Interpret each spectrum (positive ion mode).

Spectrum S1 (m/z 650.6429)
strong (>30%): 264.2682 [C18H34N+]
medium (5-30%): 252.2684 [C17H34N+] 282.2785 [C18H36NO+] 300.2897 [C18H38NO2+] 632.6321 [C42H82NO2+ (H2O lost)] 650.6439 [C42H84NO3+ (precursor)]
weak (<5%): 133.9785 167.9756 240.1476 265.0156 272.9972 400.2638
What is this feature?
ceramide; Cer 18:1;O2/24:0; C42H83NO3; [M+H]+. Double-bond positions are not determined. RT = 25.2 min

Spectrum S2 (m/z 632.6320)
strong (>30%): 264.2684 [C18H34N+]
medium (5-30%): 252.2686 [C17H34N+] 282.2791 [C18H36NO+]
weak (<5%): 368.3888 614.6231
What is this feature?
Fragments are those of a ceramide. Mass fits Cer 18:1;O2/24:0, C42H83NO3, as [M+H-H2O]+. Double-bond positions are not determined. RT = 25.4 min

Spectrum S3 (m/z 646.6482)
strong (>30%): 278.2840 [C19H36N+]
medium (5-30%): 264.2687 [C18H34N+] 266.2845 [C18H36N+] 296.2947 [C19H38NO+]
weak (<5%): 368.3888
What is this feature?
The ion is C43H84NO2+. Likely class: Sphingolipids. RT = 25.4 min

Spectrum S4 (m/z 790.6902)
strong (>30%): 491.4094 [C31H55O4+] 493.4250 [C31H57O4+] 601.5191 [C39H69O4+ (C10H23NO2 lost)]
medium (5-30%): 95.0852 [C7H11+] 97.1009 [C7H13+] 109.1010 [C8H13+] 121.1011 [C9H13+] 123.1168 [C9H15+] 135.1168 [C10H15+] 137.1324 [C10H17+] 149.1324 [C11H17+] 155.1430 [C10H19O+] 245.2263 [C18H29+] 263.2370 [C18H31O+] 265.2524 [C18H33O+] 492.4129 494.4285 519.4407 [C33H59O4+] 545.4562 [C35H61O4+] 547.4719 [C35H63O4+] 573.4877 [C37H65O4+] 602.5223
weak (<5%): 93.0696 107.0854 111.1167 161.1324 163.1480 [C12H19+] 183.1743 209.1901 229.1799 237.2215 247.2420 520.4430 546.4601 548.4749 574.4910
What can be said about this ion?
Level 3: TG 46:3 | C49H88O6 | [M+NH4]+. Sum composition; the individual chains are not resolved. RT = 26.0 min

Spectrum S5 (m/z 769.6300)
strong (>30%): 769.6309 [C47H86NaO6+ (precursor)]
medium (5-30%): 467.4094 [C29H55O4+] 489.3913 491.4094 [C31H55O4+] 513.3912 [C31H54NaO4+] 575.5034 [C37H67O4+ (C10H19NaO2 lost)] 597.4849 [C37H66NaO4+ (C10H20O2 lost)]
weak (<5%): 95.0852 [C7H11+] 97.1010 [C7H13+] 109.1010 [C8H13+] 123.1168 [C9H15+] 135.1169 [C10H15+] 137.1322 [C10H17+] 155.1430 [C10H19O+] 183.1741 [C12H23O+] 239.2365 [C16H31O+] 263.2372 [C18H31O+] 265.2523 [C18H33O+] 303.2288 [C18H32NaO2+] 465.3940 [C29H53O4+] 468.4125 487.3759 490.3957 492.4124 493.4254 [C31H57O4+] 514.3946 515.4084 [C33H55O4+] 519.4407 [C33H59O4+] 541.4224 [C33H58NaO4+] 547.4719 [C35H63O4+] 548.4749 569.4547 [C35H62NaO4+] 576.5077 598.4884 603.5353 [C39H71O4+ (C8H15NaO2 lost)] 625.5172 [C39H70NaO4+ (C8H16O2 lost)]
Which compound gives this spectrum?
Likely formula C47H86O6 ([M+Na]+, ion C47H86NaO6+). Likely class: Glycerolipids. RT = 26.0 min

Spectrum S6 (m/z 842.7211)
strong (>30%): 95.0851 [C7H11+] 545.4562 [C35H61O4+] 547.4715 [C35H63O4+] 597.4870 [C39H65O4+]
medium (5-30%): 91.0539 [C7H7+] 93.0694 [C7H9+] 97.1008 [C7H13+] 105.0697 [C8H9+] 107.0853 [C8H11+] 109.1009 [C8H13+] 111.1166 [C8H15+] 119.0854 [C9H11+] 121.1010 [C9H13+] 123.1167 [C9H15+] 133.1011 [C10H13+] 135.1167 [C10H15+] 137.1322 [C10H17+] 147.1166 [C11H15+] 149.1323 [C11H17+] 161.1322 [C12H17+] 163.1480 [C12H19+] 175.1483 [C13H19+] 211.2054 [C14H27O+] 243.2102 [C18H27+] 245.2263 [C18H29+] 261.2211 [C18H29O+] 263.2368 [C18H31O+] 285.2419 [C17H33O3+] 337.2736 [C21H37O3+] 543.4402 [C35H59O4+] 569.4561 [C37H61O4+] 571.4722 [C37H63O4+] 573.4875 [C37H65O4+] 575.5026 [C37H67O4+] 599.5027 [C39H67O4+] 601.5191 [C39H69O4+]
Which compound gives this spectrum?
Level 3: TG 50:5 | C53H92O6 | [M+NH4]+. RT = 26.3 min

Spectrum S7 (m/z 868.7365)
strong (>30%): 571.4723 [C37H63O4+] 573.4874 [C37H65O4+]
medium (5-30%): 91.0539 [C7H7+] 93.0695 [C7H9+] 95.0852 [C7H11+] 97.1009 [C7H13+] 105.0697 [C8H9+] 107.0853 [C8H11+] 109.1010 [C8H13+] 119.0854 [C9H11+] 121.1010 [C9H13+] 123.1167 [C9H15+] 131.0854 [C10H11+] 133.1012 [C10H13+] 135.1169 [C10H15+] 137.1324 [C10H17+] 145.1012 [C11H13+] 147.1168 [C11H15+] 149.1324 [C11H17+] 159.1167 [C12H15+] 161.1324 [C12H17+] 163.1480 [C12H19+] 173.1324 [C13H17+] 175.1479 [C13H19+] 237.2215 [C16H29O+] 243.2105 [C18H27+] 261.2213 [C18H29O+] 263.2369 [C18H31O+] 311.2582 [C19H35O3+] 337.2740 [C21H37O3+] 547.4724 [C35H63O4+] 569.4568 [C37H61O4+] 595.4727 [C39H63O4+] 597.4875 [C39H65O4+] 599.5029 [C39H67O4+] 601.5186 [C39H69O4+]
What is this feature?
triacylglycerol; TG 52:6; C55H94O6; [M+NH4]+. RT = 26.4 min

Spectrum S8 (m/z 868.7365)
strong (>30%): 573.4890 [C37H65O4+] 851.7036
medium (5-30%): 571.4966 [C37H65NO3+•] 575.4777 595.4724 [C39H63O4+] 597.4811 833.6935
weak (<5%): 547.4561 569.4653 599.4956 601.4846
Best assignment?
[M+NH4]+ of TG 52:6, C55H94O6 (rule-based lipid annotation). Only the total of carbons and double bonds is known. RT = 26.4 min

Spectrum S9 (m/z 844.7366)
strong (>30%): 547.4716 [C35H63O4+] 599.5028 [C39H67O4+]
medium (5-30%): 95.0851 [C7H11+] 97.1013 [C7H13+] 109.1009 [C8H13+] 121.1010 [C9H13+] 123.1167 [C9H15+] 135.1171 [C10H15+] 137.1322 [C10H17+] 147.1166 [C11H15+] 149.1322 [C11H17+] 211.2059 [C14H27O+] 245.2258 [C18H29+] 263.2365 [C18H31O+] 545.4562 [C35H61O4+] 548.4760 573.4890 [C37H65O4+] 600.5062 601.5177 [C39H69O4+] 828.7134
weak (<5%): 93.0695 105.0701 [C8H9+] 107.0855 [C8H11+] 111.1167 133.1010 [C10H13+] 161.1324 [C12H17+] 163.1474 [C12H19+] 175.1479 237.2209 261.2264 265.2515 285.2426 [C17H33O3+] 337.2742 526.4667 544.4778 574.4890
Identity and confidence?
Level 3: TG 50:4 | C53H94O6 | [M+NH4]+. RT = 26.6 min

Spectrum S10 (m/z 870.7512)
strong (>30%): 573.4875 [C37H65O4+] 574.4906 599.5029 [C39H67O4+] 600.5069
medium (5-30%): 93.0695 [C7H9+] 95.0852 [C7H11+] 97.1009 [C7H13+] 107.0854 [C8H11+] 109.1010 [C8H13+] 121.1010 [C9H13+] 123.1167 [C9H15+] 133.1011 [C10H13+] 135.1168 [C10H15+] 137.1323 [C10H17+] 147.1168 [C11H15+] 149.1324 [C11H17+] 161.1324 [C12H17+] 163.1480 [C12H19+] 175.1481 [C13H19+] 219.2108 [C16H27+] 237.2212 [C16H29O+] 245.2264 [C18H29+] 263.2369 [C18H31O+] 311.2578 [C19H35O3+] 337.2740 [C21H37O3+] 854.7310
weak (<5%): 105.0696 111.1168 [C8H15+] 119.0854 151.1481 261.2212 [C18H29O+] 264.2402 571.4724 [C37H63O4+] 575.5010 576.5065 853.7275
Which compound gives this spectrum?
Level 3: TG 52:5 | C55H96O6 | [M+NH4]+. RT = 26.7 min

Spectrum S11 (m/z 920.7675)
strong (>30%): 91.0539 [C7H7+] 93.0695 [C7H9+] 95.0852 [C7H11+] 109.1010 [C8H13+] 119.0855 [C9H11+] 121.1010 [C9H13+] 133.1012 [C10H13+] 135.1169 [C10H15+] 203.1795 [C15H23+] 337.2739 [C21H37O3+] 339.2893 [C21H39O3+] 599.5032 [C39H67O4+] 601.5190 [C39H69O4+] 623.5038 [C41H67O4+]
medium (5-30%): 105.0697 [C8H9+] 107.0854 [C8H11+] 117.0698 [C9H9+] 123.1167 [C9H15+] 131.0855 [C10H11+] 145.1012 [C11H13+] 147.1168 [C11H15+] 149.1324 [C11H17+] 159.1168 [C12H15+] 161.1324 [C12H17+] 163.1482 [C12H19+] 171.1169 [C13H15+] 173.1325 [C13H17+] 175.1481 [C13H19+] 185.1324 [C14H17+] 201.1638 [C15H21+] 263.2370 [C18H31O+] 265.2524 [C18H33O+] 269.2264 [C20H29+] 573.4880 [C37H65O4+] 621.4878 [C41H65O4+] 625.5189 [C41H69O4+]
What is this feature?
Level 3: TG 56:8 | C59H98O6 | [M+NH4]+. RT = 26.7 min

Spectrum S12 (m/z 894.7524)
strong (>30%): 573.4745 [C36H63NO4+•] 575.4797 [C40H63O2+] 621.4962 [C37H67NO6+•] 877.7287 [C57H97O6+ (NH3 lost)]
medium (5-30%): 313.2628 547.4465 549.4785 597.4627 599.4932 623.4822 859.7227
weak (<5%): 267.1833 285.2062 [C16H29O4+] 287.1864 317.1730 337.2401 577.5141 595.4570 601.5103 649.5314
Annotation?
The ion is C57H100NO6+. Likely class: Glycerolipids. RT = 26.7 min

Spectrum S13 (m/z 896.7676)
strong (>30%): 599.5032 [C39H67O4+] 600.5070
medium (5-30%): 93.0696 [C7H9+] 95.0853 [C7H11+] 107.0854 [C8H11+] 109.1010 [C8H13+] 121.1011 [C9H13+] 123.1168 [C9H15+] 133.1013 [C10H13+] 135.1169 [C10H15+] 137.1325 [C10H17+] 147.1168 [C11H15+] 149.1324 [C11H17+] 161.1325 [C12H17+] 163.1481 [C12H19+] 175.1481 [C13H19+] 245.2264 [C18H29+] 263.2371 [C18H31O+] 264.2404 337.2739 [C21H37O3+] 597.4883 [C39H65O4+] 879.7437 [C57H99O6+ (NH3 lost)]
weak (<5%): 91.0539 97.1010 105.0697 [C8H9+] 119.0855 [C9H11+] 151.1481 246.2296 261.2216 319.2633 338.2777 525.4662 543.4787 598.4894 601.5209 602.5226
Identity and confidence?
Level 3: TG 54:6 | C57H98O6 | [M+NH4]+. RT = 26.7 min

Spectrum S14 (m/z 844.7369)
strong (>30%): 95.0852 [C7H11+] 545.4564 [C35H61O4+] 547.4717 [C35H63O4+] 549.4871 [C35H65O4+] 571.4723 [C37H63O4+] 573.4875 [C37H65O4+] 599.5028 [C39H67O4+]
medium (5-30%): 93.0695 [C7H9+] 97.1008 [C7H13+] 107.0853 [C8H11+] 109.1009 [C8H13+] 111.1166 [C8H15+] 119.0853 [C9H11+] 121.1010 [C9H13+] 123.1167 [C9H15+] 133.1012 [C10H13+] 135.1168 [C10H15+] 137.1323 [C10H17+] 147.1169 [C11H15+] 149.1324 [C11H17+] 161.1323 [C12H17+] 163.1480 [C12H19+] 211.2056 [C14H27O+] 237.2213 [C16H29O+] 243.2104 [C18H27+] 245.2267 [C18H29+] 261.2212 [C18H29O+] 263.2368 [C18H31O+] 265.2523 [C18H33O+] 285.2425 [C17H33O3+] 337.2727 [C21H37O3+] 339.2892 [C21H39O3+] 575.5035 [C37H67O4+] 601.5194 [C39H69O4+]
weak (<5%): 175.1477 [C13H19+] 313.2737 [C19H37O3+]
Identity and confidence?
[M+NH4]+ of TG 50:4, C53H94O6 (rule-based lipid annotation). Only the total of carbons and double bonds is known. RT = 26.8 min

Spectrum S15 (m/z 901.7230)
strong (>30%): 901.7252 [C57H98NaO6+ (precursor)]
medium (5-30%): 597.4879 [C39H65O4+] 599.5037 [C39H67O4+] 600.5074 601.5194 [C39H69O4+] 619.4703 621.4860 622.4893 623.5012
weak (<5%): 93.0696 95.0852 [C7H11+] 97.1009 107.0855 109.1011 [C8H13+] 119.0855 121.1011 [C9H13+] 123.1169 [C9H15+] 133.1012 135.1169 [C10H15+] 137.1326 147.1168 149.1325 161.1323 163.1481 175.1482 261.2213 263.2372 [C18H31O+] 265.2525 [C18H33O+] 301.2142 [C18H30NaO2+] 303.2294 [C18H32NaO2+] 598.4915 602.5228 620.4733 624.5046
Annotation?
Likely formula C57H98O6 ([M+Na]+, ion C57H98NaO6+). Likely class: Glycerolipids. RT = 26.8 min

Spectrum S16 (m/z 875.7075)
strong (>30%): 875.7094 [C55H96NaO6+ (precursor)]
medium (5-30%): 573.4872 [C37H65O4+] 575.5032 [C37H67O4+] 595.4695 597.4857 619.4689 [C39H64NaO4+]
weak (<5%): 93.0695 [C7H9+] 95.0851 [C7H11+] 109.1009 [C8H13+] 121.1008 [C9H13+] 123.1167 [C9H15+] 133.1010 135.1167 163.1479 239.2367 [C16H31O+] 263.2368 301.2139 [C18H30NaO2+] 337.2735 571.4722 [C37H63O4+] 574.4923 576.5065 593.4550 596.4716 598.4904 599.5019 620.4725 621.4855
What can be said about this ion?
Likely formula C55H96O6 ([M+Na]+, ion C55H96NaO6+). Likely class: Glycerolipids. RT = 26.9 min

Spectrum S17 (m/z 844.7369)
strong (>30%): 313.2733 [C19H37O3+] 523.4714 [C33H63O4+] 571.4720 [C37H63O4+]
medium (5-30%): 91.0538 [C7H7+] 93.0695 [C7H9+] 95.0852 [C7H11+] 97.1008 [C7H13+] 105.0696 [C8H9+] 107.0853 [C8H11+] 109.1009 [C8H13+] 111.1165 [C8H15+] 119.0854 [C9H11+] 121.1010 [C9H13+] 123.1167 [C9H15+] 131.0854 [C10H11+] 133.1011 [C10H13+] 135.1167 [C10H15+] 137.1324 [C10H17+] 147.1167 [C11H15+] 161.1323 [C12H17+] 175.1479 [C13H19+] 203.1793 [C15H23+] 211.2054 [C14H27O+] 239.2366 [C16H31O+] 269.2260 [C20H29+] 285.2422 [C17H33O3+] 287.2367 [C20H31O+] 545.4561 [C35H61O4+] 547.4713 [C35H63O4+] 549.4873 [C35H65O4+] 551.5031 [C35H67O4+] 573.4861 [C37H65O4+] 575.5032 [C37H67O4+] 577.5184 [C37H69O4+] 599.5030 [C39H67O4+] 603.5342 [C39H71O4+]
Identity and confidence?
Lipid: TG 50:4 (C53H94O6, [M+NH4]+). RT = 27.0 min

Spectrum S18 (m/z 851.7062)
strong (>30%): 851.7094 [C53H96NaO6+ (precursor)]
medium (5-30%): 547.4723 [C35H63O4+] 549.4875 [C35H65O4+] 569.4547 571.4700 601.5190 [C39H69O4+] 623.5013 [C39H68NaO4+]
weak (<5%): 95.0853 [C7H11+] 109.1010 [C8H13+] 121.1012 [C9H13+] 123.1166 [C9H15+] 135.1169 [C10H15+] 211.2059 [C14H27O+] 237.2215 [C16H29O+] 263.2372 [C18H31O+] 265.2527 [C18H33O+] 303.2289 [C18H32NaO2+] 548.4756 550.4916 570.4576 572.4727 573.4877 [C37H65O4+] 574.4907 575.5034 [C37H67O4+] 576.5065 595.4700 [C37H64NaO4+] 596.4731 597.4850 598.4899 602.5228 624.5041
What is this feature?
Likely formula C53H96O6 ([M+Na]+, ion C53H96NaO6+). Likely class: Glycerolipids. RT = 27.1 min

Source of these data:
Source: Homo sapiens
Instrument: LTQ Velos ETD
Method: LC-MS/MS lipidomics, positive mode
Material: blood plasma
Clinical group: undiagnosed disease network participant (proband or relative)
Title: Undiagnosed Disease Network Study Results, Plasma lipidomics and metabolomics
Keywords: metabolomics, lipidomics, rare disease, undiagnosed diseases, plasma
